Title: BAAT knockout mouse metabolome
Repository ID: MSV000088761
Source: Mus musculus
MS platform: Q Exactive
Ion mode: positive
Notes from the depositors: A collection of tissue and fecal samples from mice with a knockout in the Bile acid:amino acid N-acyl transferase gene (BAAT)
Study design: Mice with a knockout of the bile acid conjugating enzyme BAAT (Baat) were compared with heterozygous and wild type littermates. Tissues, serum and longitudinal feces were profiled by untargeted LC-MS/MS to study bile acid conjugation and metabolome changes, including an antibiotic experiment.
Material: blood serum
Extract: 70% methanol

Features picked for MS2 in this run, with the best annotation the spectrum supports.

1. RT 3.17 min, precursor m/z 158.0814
{"ions": [[83.049,100,"C5H7O+ (C2H5NO2 lost)"],[55.055,39,"C4H7+"],[55.935,15],[112.112,14],[146.961,10],[95.086,8],[128.951,7],[72.937,7],[130.065,6],[113.059,5,"C6H9O2+ (CH3NO lost)"],[86.096,4,"C5H12N+ (C2O3 lost)"],[112.076,4,"C6H10NO+ (CH2O2 lost)"],[158.082,4,"precursor"],[134.973,4],[125.003,3],[114.971,3],[70.065,3],[116.972,3]]}
-> The ion is C7H12NO3+.

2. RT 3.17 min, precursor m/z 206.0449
{"ions": [[178.050,100,"C9H8NO3+ (CO lost)"],[206.045,54,"precursor"],[132.044,47,"C8H6NO+ (C2H2O3 lost)"],[129.055,43],[160.039,20,"C9H6NO2+ (CH2O2 lost)"],[189.074,19],[188.071,19],[146.060,18],[171.065,15],[188.034,11,"C10H6NO3+ (H2O lost)"],[111.044,8],[147.063,8],[118.065,8,"C8H8N+ (C2O4 lost)"],[100.022,6],[135.045,6,"C8H7O2+ (C2HNO2 lost)"],[149.023,6,"C8H5O3+ (C2H3NO lost)"],[136.076,5],[116.053,4]]}
-> C10H8NO4+; most likely C10H7NO4 as [M+H]+. No structure assigned.
Ranked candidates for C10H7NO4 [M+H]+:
  xanthurenic acid, O=C(O)c1cc(O)c2cccc(O)c2n1, p=38%
  6-hydroxykynurenic acid, O=C(O)c1cc(=O)c2cc(O)ccc2[nH]1, p=9%
  something else, p=53%

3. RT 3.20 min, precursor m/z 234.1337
{"ions": [[199.096,100,"C10H15O4+ (H2O + NH3 lost)"],[135.080,43,"C9H11O+ (CH9NO4 lost)"],[93.070,39,"C7H9+"],[163.075,32,"C10H11O2+ (H9NO3 lost)"],[122.027,18],[153.091,15,"C9H13O2+ (CH7NO3 lost)"],[91.054,13,"C7H7+"],[181.085,11,"C10H13O3+ (2 H2O + NH3 lost)"],[190.134,10],[164.037,10],[217.107,8,"C10H17O5+ (NH3 lost)"],[107.086,8,"C8H11+"],[103.021,8],[145.066,8,"C10H9O+ (H11NO4 lost)"],[107.049,8,"C7H7O+"],[117.070,7,"C9H9+"],[79.054,7,"C6H7+"],[85.029,6,"C4H5O2+"]]}
-> C10H20NO5+; most likely C10H16O5 as [M+NH4]+. No structure assigned.

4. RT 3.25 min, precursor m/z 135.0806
{"ions": [[59.049,100,"C3H7O+ (C6H4 lost)"],[135.081,35,"precursor"],[55.935,16],[79.054,15,"C6H7+ (C3H4O lost)"],[55.018,10,"C3H3O+ (C6H8 lost)"],[90.948,8],[73.065,8],[93.070,6,"C7H9+ (C2H2O lost)"],[124.039,6],[110.133,4],[107.086,4]]}
-> The ion is C9H11O+.

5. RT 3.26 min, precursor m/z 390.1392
{"ions": [[179.070,100,"C10H11O3+"],[197.081,46,"C10H13O4+"],[123.044,24,"C7H7O2+"],[161.060,10,"C10H9O2+"],[151.075,7,"C9H11O2+"],[85.028,4],[203.070,3],[133.065,3],[137.060,2],[221.081,2],[141.019,2],[95.012,1],[113.023,1]]}
-> C16H24NO10+; most likely C16H20O10 as [M+NH4]+. No structure assigned. Likely class: Organooxygen compounds.

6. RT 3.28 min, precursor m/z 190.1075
{"ions": [[173.081,100,"C8H13O4+ (NH3 lost)"],[137.060,87,"C8H9O2+ (2 H2O + NH3 lost)"],[109.065,40,"C7H9O+ (CH7NO3 lost)"],[155.070,30,"C8H11O3+ (H2O + NH3 lost)"],[81.070,25,"C6H9+"],[127.075,22,"C7H11O2+ (CH5NO2 lost)"],[111.044,18,"C6H7O2+ (C2H9NO2 lost)"],[162.055,18],[93.070,3],[134.060,3],[79.054,2],[67.054,2],[83.049,2],[91.054,2],[85.065,2],[166.943,2],[55.055,2],[116.050,2]]}
-> The ion is C8H16NO4+.

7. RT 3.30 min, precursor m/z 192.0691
{"ions": [[104.053,100,"C4H10NS+ (C3H4O3 lost)"],[144.066,81,"C6H10NO3+ (CH4S lost)"],[98.060,70,"C5H8NO+ (C2H6O2S lost)"],[146.061,48],[56.050,45,"C3H6N+"],[150.058,40,"C5H12NO2S+ (C2H2O lost)"],[61.011,36,"C2H5S+"],[133.032,35,"C5H9O2S+ (C2H5NO lost)"],[75.026,25],[102.055,10,"C4H8NO2+ (C3H6OS lost)"],[89.042,10],[175.085,10],[146.097,8],[138.063,7],[174.084,6],[68.050,6],[139.064,6],[189.006,5]]}
-> Neutral formula C7H13NO3S ([M+H]+); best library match N-acetyl-dl-methionine, SMILES CSCCC(NC(C)=O)C(=O)O. The isomer CCCC(=O)NC(CS)C(=O)O fits about as well. Belongs to Organic acids and derivatives > Carboxylic acids and derivatives.

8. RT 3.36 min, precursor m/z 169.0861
{"ions": [[123.080,100,"C8H11O+ (CH2O2 lost)"],[95.086,62,"C7H11+ (C2H2O3 lost)"],[79.054,22,"C6H7+ (C3H6O3 lost)"],[151.075,19,"C9H11O2+ (H2O lost)"],[105.070,17,"C8H9+ (CH2O2 + H2O lost)"],[81.070,13,"C6H9+ (C3H4O3 lost)"],[125.060,13,"C7H9O2+ (C2H4O lost)"],[141.066,10],[67.054,10,"C5H7+"],[169.087,10,"precursor"],[97.065,8,"C6H9O+ (C3H4O2 lost)"],[70.065,7],[55.018,5,"C3H3O+"],[93.070,3],[109.065,3],[113.060,3],[133.065,2],[143.071,2]]}
-> The ion is C9H13O3+. May be an in-source fragment.
